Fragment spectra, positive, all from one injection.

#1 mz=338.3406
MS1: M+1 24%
55.0546, 10 <C4H7+>;
57.0702, 42 <C4H9+>;
67.0544, 11 <C5H7+>;
69.0699, 45 <C5H9+>;
71.0855, 39 <C5H11+>;
81.0698, 39 <C6H9+>;
83.0854, 76 <C6H11+>;
85.1011, 24 <C6H13+>;
86.0600, 11 <C4H8NO+>;
93.0698, 10 <C7H9+>;
95.0854, 47 <C7H11+>;
97.0647, 15 <C6H9O+>;
97.1010, 76 <C7H13+>;
100.0755, 26 <C5H10NO+>;
107.0854, 15 <C8H11+>;
109.1010, 32 <C8H13+>;
111.0802, 17 <C7H11O+>;
111.1165, 47 <C8H15+>;
114.0911, 35 <C6H12NO+>;
121.1009, 30 <C9H13+>;
123.1165, 20 <C9H15+>;
125.0959, 15 <C8H13O+>;
125.1322, 18 <C9H17+>;
128.1069, 20 <C7H14NO+>;
135.1165, 38 <C10H15+>;
137.1323, 12 <C10H17+>;
139.1115, 14 <C9H15O+>;
142.1225, 16 <C8H16NO+>;
149.1322, 31 <C11H17+>;
156.1381, 10 <C9H18NO+>;
163.1477, 19 <C12H19+>;
170.1536, 10 <C10H20NO+>;
177.1634, 13 <C13H21+>;
303.3039, 49 <C22H39+>;
321.3143, 53 <C22H41O+>;
338.3408, 100 <C22H44NO+ (precursor)>
Interpretation: The ion is C22H44NO+. Class: Fatty Acyls. May be an in-source fragment. tR 12.5 min. Energy setting: 27.5.

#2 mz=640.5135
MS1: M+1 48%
71.0855, 9 <C5H11+>;
99.0802, 9 <C6H11O+>;
109.1012, 4 <C8H13+>;
189.1118, 8 <C9H17O4+>;
275.2007, 9 <C18H27O2+>;
293.2103, 100 <C18H29O3+>;
313.2721, 39 <C19H37O3+>;
367.2470, 14 <C21H35O5+>;
605.4749, 15 <C37H65O6+>
Interpretation: The ion is C37H70NO7+. Class: Glycerolipids. tR 12.7 min. Energy setting: 27.5.

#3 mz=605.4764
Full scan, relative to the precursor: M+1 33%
57.0702, 5 <C4H9+>;
71.0856, 18 <C5H11+>;
81.0699, 7 <C6H9+>;
85.1010, 5 <C6H13+>;
95.0858, 18 <C7H11+>;
97.1013, 4 <C7H13+>;
99.0804, 8 <C6H11O+>;
109.1012, 6 <C8H13+>;
268.9953, 5;
293.2101, 100 <C18H29O3+>;
365.0612, 4;
605.4733, 18 <C37H65O6+ (precursor)>
Interpretation: Tentative composition C37H65O6+. tR 12.7 min. Energy setting: 27.5.

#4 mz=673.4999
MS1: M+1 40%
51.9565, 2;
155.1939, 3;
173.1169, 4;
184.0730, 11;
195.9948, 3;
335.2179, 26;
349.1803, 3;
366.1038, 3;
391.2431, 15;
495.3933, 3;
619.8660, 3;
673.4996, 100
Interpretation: Not annotated. tR 12.6 min. Energy setting: 27.5.

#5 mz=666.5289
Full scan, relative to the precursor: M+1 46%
71.0856, 6 <C5H11+>;
81.0695, 6 <C6H9+>;
83.0854, 6 <C6H11+>;
97.1009, 6 <C7H13+>;
99.0804, 11 <C6H11O+>;
275.1993, 4 <C18H27O2+>;
293.2105, 100 <C18H29O3+>;
339.2887, 51 <C21H39O3+>;
367.2470, 13 <C21H35O5+>
Interpretation: The ion is C39H72NO7+. tR 12.7 min. Energy setting: 27.5.

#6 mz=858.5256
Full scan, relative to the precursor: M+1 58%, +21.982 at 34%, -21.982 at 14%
51.9612, 19;
55.0545, 21 <C4H7+>;
67.0543, 44 <C5H7+>;
79.0541, 79 <C6H7+>;
81.0698, 87 <C6H9+>;
91.0541, 84 <C7H7+>;
93.0695, 46 <C7H9+>;
95.0852, 56 <C7H11+>;
105.0693, 89 <C8H9+>;
117.0694, 32 <C9H9+>;
119.0850, 40 <C9H11+>;
121.1010, 49 <C9H13+>;
129.0704, 24 <C10H9+>;
129.9726, 21;
131.0853, 36 <C10H11+>;
133.1007, 55 <C10H13+>;
145.1007, 29 <C11H13+>;
159.1154, 25;
184.0729, 25;
203.1792, 25 <C15H23+>;
205.0592, 21;
246.9727, 25;
387.2898, 91 <C25H39O3+>;
451.1764, 28;
659.8317, 26;
673.5146, 100
Interpretation: Fragments are those of a phosphatidylserine. Mass fits PS 42:9, C48H76NO10P, as [M+H]+. tR 12.6 min. Energy setting: 27.5.

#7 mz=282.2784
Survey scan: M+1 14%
57.0701, 9 <C4H9+>;
69.0699, 10 <C5H9+>;
71.0854, 6 <C5H11+>;
80.9477, 7;
81.0697, 7 <C6H9+>;
83.0855, 9 <C6H11+>;
90.9771, 6;
95.0852, 9 <C7H11+>;
97.1011, 29 <C7H13+>;
111.1165, 10 <C8H15+>;
114.0917, 6 <C6H12NO+>;
121.1016, 9 <C9H13+>;
180.1390, 6;
192.0859, 5;
200.1999, 6 <C12H26NO+>;
206.1609, 5;
222.0371, 5;
225.8973, 6;
240.0500, 10;
245.2236, 5;
247.2425, 10 <C18H31+>;
282.2785, 100 <C18H36NO+ (precursor)>
Interpretation: The ion is C18H36NO+. tR 12.4 min. Energy setting: 27.5.

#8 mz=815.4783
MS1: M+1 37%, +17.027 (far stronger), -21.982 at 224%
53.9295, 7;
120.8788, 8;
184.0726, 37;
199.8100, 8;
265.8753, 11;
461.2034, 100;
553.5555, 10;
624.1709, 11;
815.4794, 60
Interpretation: No annotation. tR 12.6 min. Energy setting: 27.5.

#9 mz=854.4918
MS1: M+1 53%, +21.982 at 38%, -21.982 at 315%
110.0211, 5 <C3H5NNaO2+>;
120.9659, 24;
184.0731, 9;
207.9978, 100 <C3H8NNaO6P+>;
669.4819, 17
Interpretation: Likely formula C46H74NO10P ([M+Na]+, ion C46H74NNaO10P+). Class: Glycerophospholipids. tR 12.6 min. Energy setting: 27.5.

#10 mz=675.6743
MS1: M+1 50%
57.0702, 13 <C4H9+>;
67.0544, 5 <C5H7+>;
69.0699, 12 <C5H9+>;
71.0855, 13 <C5H11+>;
81.0698, 15 <C6H9+>;
83.0854, 25 <C6H11+>;
85.1011, 8 <C6H13+>;
95.0854, 18 <C7H11+>;
97.0648, 5 <C6H9O+>;
97.1010, 29 <C7H13+>;
100.0756, 9 <C5H10NO+>;
107.0854, 4 <C8H11+>;
109.1010, 15 <C8H13+>;
111.0803, 7 <C7H11O+>;
111.1166, 19 <C8H15+>;
114.0911, 13 <C6H12NO+>;
121.1010, 11 <C9H13+>;
123.1166, 10 <C9H15+>;
125.0959, 6 <C8H13O+>;
125.1322, 9 <C9H17+>;
128.1068, 11 <C7H14NO+>;
135.1166, 16 <C10H15+>;
137.1321, 5 <C10H17+>;
139.1114, 5 <C9H15O+>;
142.1223, 6 <C8H16NO+>;
149.1323, 14 <C11H17+>;
153.1269, 5 <C10H17O+>;
156.1380, 6 <C9H18NO+>;
163.1479, 8 <C12H19+>;
170.1535, 5 <C10H20NO+>;
177.1633, 5 <C13H21+>;
184.1693, 4 <C11H22NO+>;
198.1849, 5 <C12H24NO+>;
303.3039, 37 <C22H39+>;
321.3145, 48 <C22H41O+>;
338.3408, 100 <C22H44NO+>
Interpretation: The ion is C44H87N2O2+. Class: Fatty Acyls. tR 12.5 min. Energy setting: 27.5.

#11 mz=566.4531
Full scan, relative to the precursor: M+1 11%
104.1068, 100 <C5H14NO+>;
184.0733, 15;
566.4523, 11 <C30H65NO6P+ (precursor)>
Interpretation: The ion is C30H65NO6P+. Class: Glycerophospholipids. tR 12.5 min. Energy setting: 27.5.

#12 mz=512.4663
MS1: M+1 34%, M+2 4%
60.0810, 14 <C3H10N+>;
85.0283, 100 <C4H5O2+>;
89.0596, 5;
453.3918, 9 <C28H53O4+>;
512.4664, 74 <C31H62NO4+ (precursor)>
Interpretation: Level 3: CAR 24:0 | C31H61NO4 | [M+H]+. tR 12.6 min. Energy setting: 27.5.

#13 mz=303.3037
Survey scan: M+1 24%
56.9780, 13;
69.0698, 20 <C5H9+>;
81.0702, 15 <C6H9+>;
90.9766, 35;
95.0856, 60 <C7H11+>;
107.0854, 20 <C8H11+>;
111.1169, 16 <C8H15+>;
113.0596, 39;
121.1015, 68 <C9H13+>;
149.1322, 24 <C11H17+>;
303.3053, 100 <C22H39+ (precursor)>
Interpretation: The ion is C22H39+. tR 12.4 min. Energy setting: 27.5.
Structure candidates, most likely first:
2-pentadec-2-enyl-3-pent-2-enyloxirane, CCC=CCC1OC1CC=CCCCCCCCCCCCC as [M+H-H2O]+, p=0.06
Phytyl acetate, CC(=O)OCC=C(C)CCCC(C)CCCC(C)CCCC(C)C as [M+H-2H2O]+, p=0.05
docos-15-en-1-yn-3-ol, C#CC(O)CCCCCCCCCCCC=CCCCCCC as [M+H-H2O]+, p=0.05
other, p=0.84

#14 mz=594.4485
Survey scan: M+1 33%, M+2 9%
86.0963, 11 <C5H12N+>;
104.1068, 82 <C5H14NO+>;
184.0730, 100;
339.3229, 7;
576.4380, 9 <C31H63NO6P+>
Interpretation: Level 3: LPC 23:0 | C31H64NO7P | [M+H]+. tR 12.4 min. Energy setting: 27.5.

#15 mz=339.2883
57.0702, 65 <C4H9+>;
69.0699, 66 <C5H9+>;
70.0733, 20;
71.0855, 54 <C5H11+>;
81.0698, 47 <C6H9+>;
82.0731, 19;
83.0854, 100 <C6H11+>;
84.0888, 31;
85.1011, 31 <C6H13+>;
95.0853, 59 <C7H11+>;
96.0887, 21;
97.0646, 26 <C6H9O+>;
97.1011, 100 <C7H13+>;
98.1043, 45;
100.0755, 36;
107.0853, 19 <C8H11+>;
109.1011, 42 <C8H13+>;
110.1043, 21;
111.0802, 33 <C7H11O+>;
111.1166, 54 <C8H15+>;
112.1198, 32;
114.0912, 44;
121.1010, 36 <C9H13+>;
123.1165, 32 <C9H15+>;
125.0959, 26 <C8H13O+>;
125.1321, 20 <C9H17+>;
128.1067, 34;
135.1166, 45 <C10H15+>;
136.1200, 31;
139.1117, 20 <C9H15O+>;
149.1322, 26 <C11H17+>;
150.1358, 25;
163.1478, 19 <C12H19+>;
164.1512, 19;
304.3073, 86;
322.3178, 83
Interpretation: Lipid MG 18:1 (C21H40O4, [M+H-H2O]+); chains and positions are not fixed. tR 12.5 min. Energy setting: 27.5.

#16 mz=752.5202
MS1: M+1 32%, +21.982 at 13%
86.0963, 4 <C5H12N+>;
184.0730, 100
Interpretation: The ion is C42H75NO8P+. Class: Glycerophospholipids. tR 12.7 min. Energy setting: 27.5.

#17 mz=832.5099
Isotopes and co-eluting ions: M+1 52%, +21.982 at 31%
55.0546, 13 <C4H7+>;
57.0702, 12 <C4H9+>;
67.0543, 56 <C5H7+>;
69.0699, 25 <C5H9+>;
79.0542, 47 <C6H7+>;
81.0698, 62 <C6H9+>;
88.0393, 17 <C3H6NO2+>;
91.0540, 77 <C7H7+>;
93.0698, 59 <C7H9+>;
95.0854, 64 <C7H11+>;
97.0648, 18 <C6H9O+>;
105.0697, 55 <C8H9+>;
107.0853, 40 <C8H11+>;
109.1011, 24 <C8H13+>;
117.0697, 33 <C9H9+>;
119.0853, 89 <C9H11+>;
121.1010, 36 <C9H13+>;
123.1170, 14 <C9H15+>;
129.0545, 15 <C6H9O3+>;
131.0854, 33 <C10H11+>;
133.1011, 58 <C10H13+>;
135.1165, 12 <C10H15+>;
143.0855, 14 <C11H11+>;
145.1008, 24 <C11H13+>;
147.1163, 29 <C11H15+>;
157.1010, 24 <C12H13+>;
161.1318, 24 <C12H17+>;
171.1163, 22 <C13H15+>;
175.1477, 21 <C13H19+>;
184.0730, 39;
185.1320, 14 <C14H17+>;
203.1791, 70 <C15H23+>;
269.2256, 25 <C20H29+>;
361.2729, 100 <C23H37O3+>;
374.2678, 17 <C23H36NO3+>;
647.5029, 65 <C43H67O4+>
Interpretation: phosphatidylserine; PS 40:8; C46H74NO10P; [M+H]+. tR 12.6 min. Energy setting: 27.5.

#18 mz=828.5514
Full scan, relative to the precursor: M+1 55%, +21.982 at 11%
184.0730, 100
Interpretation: Likely formula C48H78NO8P ([M+H]+, ion C48H79NO8P+). Class: Glycerophospholipids. tR 12.7 min. Energy setting: 27.5.

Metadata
Instrument: Thermo Q Exactive Orbitrap
Study design: Heart lipidomics of wild type and CHCHD10 S55L heterozygous knock-in mice fed a control or high fat diet from in utero until 75 days. The study tests how high fat diet alters the heart lipid profile in mutant versus wild type mice.
Sample: run type: pooled QC; method: positive mode; treatment: High Fat Diet; material: Heart; chromatography: Reversed phase; Imtakt Cadenza CD-C18 (150 x 2.1mm, 3um)
Data set: Effect of high fat diet on heart lipidome in CHCHD10 mutant mice
